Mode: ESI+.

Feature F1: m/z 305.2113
TALL (>50%)	305.210 [precursor]
MEDIUM (15-50%)	193.049 259.169 [C17H23O2+] 273.184 [C18H25O2+] 287.163 287.200 [C19H27O2+]
SHORT (<15%)	121.101 [C9H13+] 133.100 [C10H13+] 135.080 [C9H11O+] 145.101 [C11H13+] 149.096 [C10H13O+] 149.132 [C11H17+] 161.096 [C11H13O+] 175.112 [C12H15O+] 203.033 217.121 [C14H17O2+] 217.158 [C15H21O+] 227.142 [C16H19O+] 227.178 [C17H23+] 231.136 [C15H19O2+] 245.116 245.152 [C16H21O2+] 245.190 [C17H25O+] 255.174 [C18H23O+] 259.133 269.190 273.149 277.154
ID: Ion formula C19H29O3+; adduct and structure open. (p = 0.98). Elutes at 939 s.

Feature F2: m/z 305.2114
TALL (>50%)	305.209 [precursor]
MEDIUM (15-50%)	193.049 259.169 [C17H23O2+] 273.184 [C18H25O2+] 287.162 287.199 [C19H27O2+]
SHORT (<15%)	95.085 [C7H11+] 119.085 [C9H11+] 121.101 [C9H13+] 135.080 [C9H11O+] 135.116 [C10H15+] 147.116 [C11H15+] 149.095 [C10H13O+] 161.096 [C11H13O+] 203.034 217.158 [C15H21O+] 227.142 [C16H19O+] 231.137 [C15H19O2+] 245.081 245.115 245.153 [C16H21O2+] 245.189 [C17H25O+] 255.174 [C18H23O+] 259.131 269.189 [C19H25O+] 273.150 277.153 287.127
ID: Ion formula C19H29O3+; adduct and structure open. (p = 0.98). Elutes at 960 s.

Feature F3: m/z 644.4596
TALL (>50%)	73.064 [C4H9O+] 145.086 [C7H13O3+]
MEDIUM (15-50%)	89.059 [C4H9O2+] 117.054 [C5H9O3+] 131.070 [C6H11O3+]
SHORT (<15%)	133.086 [C6H13O3+] 305.146 414.650
ID: Likely formula C31H62O12 ([M+NH4]+, ion C31H66NO12+). (p = 0.91). Elutes at 548 s.
Candidates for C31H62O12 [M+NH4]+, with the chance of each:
CCCCCCCCOCCOCCOCCOCCOCCOCCOCCOCCOCCOCCC(=O)OCC, p=0.48
something else, p=0.52

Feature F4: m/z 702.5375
TALL (>50%)	89.059 [C4H9O2+] 133.085 [C6H13O3+]
MEDIUM (15-50%)	71.085 [C5H11+] 177.112 [C8H17O4+]
SHORT (<15%)	57.070 [C4H9+] 73.065 [C4H9O+] 85.101 [C6H13+] 87.044 [C4H7O2+] 100.965 107.070 [C4H11O3+] 117.091 [C6H13O2+] 124.031 131.069 [C6H11O3+] 330.023 481.389 618.395 639.959
ID: Likely formula C35H72O12 ([M+NH4]+, ion C35H76NO12+). (p = 0.93). Elutes at 621 s.
Candidates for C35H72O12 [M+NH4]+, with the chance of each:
CCCCCCCCCCCCCOCCOCCOCCOCCOCCOCCOCCOCCOCCOCCOCCO, p=0.30
CC(C)CCCCCCCCCCOCCOCCOCCOCCOCCOCCOCCOCCOCCOCCOCCO, p=0.08
something else, p=0.62

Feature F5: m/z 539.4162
TALL (>50%)	89.059 [C4H9O2+] 133.085 [C6H13O3+]
MEDIUM (15-50%)	57.070 [C4H9+] 59.049 [C3H7O+] 71.085 [C5H11+] 85.101 [C6H13+] 117.091 [C6H13O2+] 177.112 [C8H17O4+]
SHORT (<15%)	69.974 73.028 [C3H5O2+] 74.922 75.059 97.101 [C7H13+] 100.046 104.101 107.070 [C4H11O3+] 115.111 [C7H15O+] 173.153 [C10H21O2+] 181.224 194.057 201.239 262.773 318.801 327.309 338.307 375.425
ID: Likely formula C28H58O9 ([M+H]+, ion C28H59O9+). Class: Organooxygen compounds. (p = 0.93). Elutes at 588 s.
Candidates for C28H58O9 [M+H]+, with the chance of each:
Octaethylene glycol monododecyl ether, CCCCCCCCCCCCOCCOCCOCCOCCOCCOCCOCCOCCO, p=0.27
something else, p=0.73

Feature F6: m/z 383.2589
TALL (>50%)	147.080 [C10H11O+] 173.095 [C12H13O+]
MEDIUM (15-50%)	121.064 [C8H9O+] 191.143 [C13H19O+] 223.168 [C14H23O2+] 351.230 [C24H31O2+] 383.259 [precursor]
SHORT (<15%)	81.069 [C6H9+] 95.085 [C7H11+] 115.075 [C6H11O2+] 135.080 [C9H11O+] 149.132 [C11H17+] 159.080 [C11H11O+] 159.116 [C12H15+] 161.095 [C11H13O+] 171.080 [C12H11O+] 173.132 [C13H17+] 177.127 [C12H17O+] 187.111 [C13H15O+] 199.147 [C15H19+] 209.153 [C13H21O2+] 213.127 [C15H17O+] 217.159 [C15H21O+] 227.143 [C16H19O+] 249.184 [C16H25O2+] 323.233 333.221 [C24H29O+] 365.247 [C25H33O2+]
ID: Ion formula C25H35O3+; adduct and structure open. Class: Steroids and steroid derivatives. (p = 1.00). Elutes at 546 s.

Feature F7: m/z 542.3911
TALL (>50%)	117.054 [C5H9O3+]
MEDIUM (15-50%)	89.059 [C4H9O2+]
SHORT (<15%)	59.049 [C3H7O+] 71.085 [C5H11+] 85.101 [C6H13+] 133.085 [C6H13O3+] 161.081 [C7H13O4+]
ID: Likely formula C26H52O10 ([M+NH4]+, ion C26H56NO10+). Class: Carboxylic acids and derivatives. (p = 0.98). Elutes at 575 s.
Candidates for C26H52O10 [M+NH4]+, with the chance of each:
CCCCCCCCCOCCOCCOCCOCCOCCOCCOCCOCC(=O)OC (in silico), p=0.22
something else, p=0.78

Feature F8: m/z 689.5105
TALL (>50%)	449.297 [C23H42N2NaO5+] 689.502 [precursor]
SHORT (<15%)	450.300
ID: Likely formula C38H70N2O7 ([M+Na]+, ion C38H70N2NaO7+). Class: Carboxylic acids and derivatives. (p = 0.97). Elutes at 762 s.
Candidates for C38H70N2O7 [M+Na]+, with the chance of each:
COC(=O)C(CO)NC(=O)CNC(=O)CC(CCCCCCCCCCCC(C)C)OC(=O)CCC=CCCCCCCCC(C)C, p=0.30
CCCCCC=CCCCCCCCC(=O)OC(CCCCCCCCC)CCCCCCCC(=O)NCC(=O)NC(CO)C(=O)O, p=0.12
CC(C)CCCCCCCC=CCCC(=O)OC(CCCCCCCCCCCC(C)C)CC(=O)NCCC(=O)NC(CO)C(=O)O (in silico), p=0.04
something else, p=0.54

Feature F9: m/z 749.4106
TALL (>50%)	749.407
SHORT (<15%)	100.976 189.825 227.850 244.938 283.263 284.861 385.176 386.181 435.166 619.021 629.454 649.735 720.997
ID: Unassigned. Elutes at 729 s.

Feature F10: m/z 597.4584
TALL (>50%)	89.059 [C4H9O2+] 133.085 [C6H13O3+]
MEDIUM (15-50%)	57.070 [C4H9+] 71.085 [C5H11+] 85.101 [C6H13+]
SHORT (<15%)	62.026 87.044 [C4H7O2+] 107.069 [C4H11O3+] 115.086 117.090 [C6H13O2+] 177.111 [C8H17O4+] 351.097
ID: Likely formula C31H64O10 ([M+H]+, ion C31H65O10+). Class: Organooxygen compounds. (p = 0.95). Elutes at 623 s.
Candidates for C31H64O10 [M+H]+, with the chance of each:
CCCCCCCCCCCCCOCCOCCOCCOCCOCCOCCOCCOCCOCCO, p=0.29
CC(C)CCCCCCCCCCOCCOCCOCCOCCOCCOCCOCCOCCOCCO, p=0.06
CCCCCCCCCCC(C)COCCOCCOCCOCCOCCOCCOCCOCCOCCO, p=0.03
something else, p=0.62

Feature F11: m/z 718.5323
TALL (>50%)	89.059 [C4H9O2+] 133.086 [C6H13O3+]
MEDIUM (15-50%)	71.085 [C5H11+] 73.064 [C4H9O+] 145.086 [C7H13O3+] 177.112 [C8H17O4+]
SHORT (<15%)	57.070 [C4H9+] 58.973 85.101 [C6H13+] 87.044 [C4H7O2+] 107.070 [C4H11O3+] 113.132 [C8H17+] 117.090 [C6H13O2+] 131.070 [C6H11O3+] 146.089 275.925 367.014 496.362 690.448
ID: Likely formula C35H72O13 ([M+NH4]+, ion C35H76NO13+). Class: Organooxygen compounds. (p = 0.94). Elutes at 580 s.
Candidates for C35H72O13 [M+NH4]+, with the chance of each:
CCCCCCCCCCCOCCOCCOCCOCCOCCOCCOCCOCCOCCOCCOCCOCCO, p=0.48
something else, p=0.52

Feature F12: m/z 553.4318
TALL (>50%)	89.059 [C4H9O2+] 133.085 [C6H13O3+]
MEDIUM (15-50%)	71.085 [C5H11+] 85.101 [C6H13+]
SHORT (<15%)	57.070 [C4H9+] 73.064 [C4H9O+] 87.043 [C4H7O2+] 117.090 [C6H13O2+] 177.112 [C8H17O4+] 326.302 327.306 513.656
ID: Likely formula C29H60O9 ([M+H]+, ion C29H61O9+). Class: Organooxygen compounds. (p = 0.96). Elutes at 624 s.
Candidates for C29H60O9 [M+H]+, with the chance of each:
CCCCCCCCCCCCCOCCOCCOCCOCCOCCOCCOCCOCCO, p=0.27
CCCCCCC(C)CCCCCOCCOCCOCCOCCOCCOCCOCCOCCO (in silico), p=0.03
something else, p=0.70

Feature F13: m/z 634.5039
TALL (>50%)	634.500 [precursor]
MEDIUM (15-50%)	392.277 [C23H38NO4+]
SHORT (<15%)	283.263 [C18H35O2+] 309.278 [C20H37O2+] 393.280 616.490 [C38H66NO5+]
ID: Formula C38H67NO6 ([M+H]+), rings plus double bonds: 6. No structure assigned. Elutes at 834 s.

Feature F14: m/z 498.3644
TALL (>50%)	117.054 [C5H9O3+]
MEDIUM (15-50%)	89.059 [C4H9O2+]
SHORT (<15%)	71.085 [C5H11+] 85.101 [C6H13+] 133.085 [C6H13O3+] 161.080 [C7H13O4+] 177.112 [C8H17O4+]
ID: Likely formula C24H48O9 ([M+NH4]+, ion C24H52NO9+). (p = 0.99). Elutes at 577 s.
Candidates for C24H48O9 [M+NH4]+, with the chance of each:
CCCCCCCCCOCCOCCOCCOCCOCCOCCOCC(=O)OC (in silico), p=0.22
something else, p=0.78

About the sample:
Source given for the study: environmental samples
Mass spectrometer: LTQ Orbitrap Elite
Material: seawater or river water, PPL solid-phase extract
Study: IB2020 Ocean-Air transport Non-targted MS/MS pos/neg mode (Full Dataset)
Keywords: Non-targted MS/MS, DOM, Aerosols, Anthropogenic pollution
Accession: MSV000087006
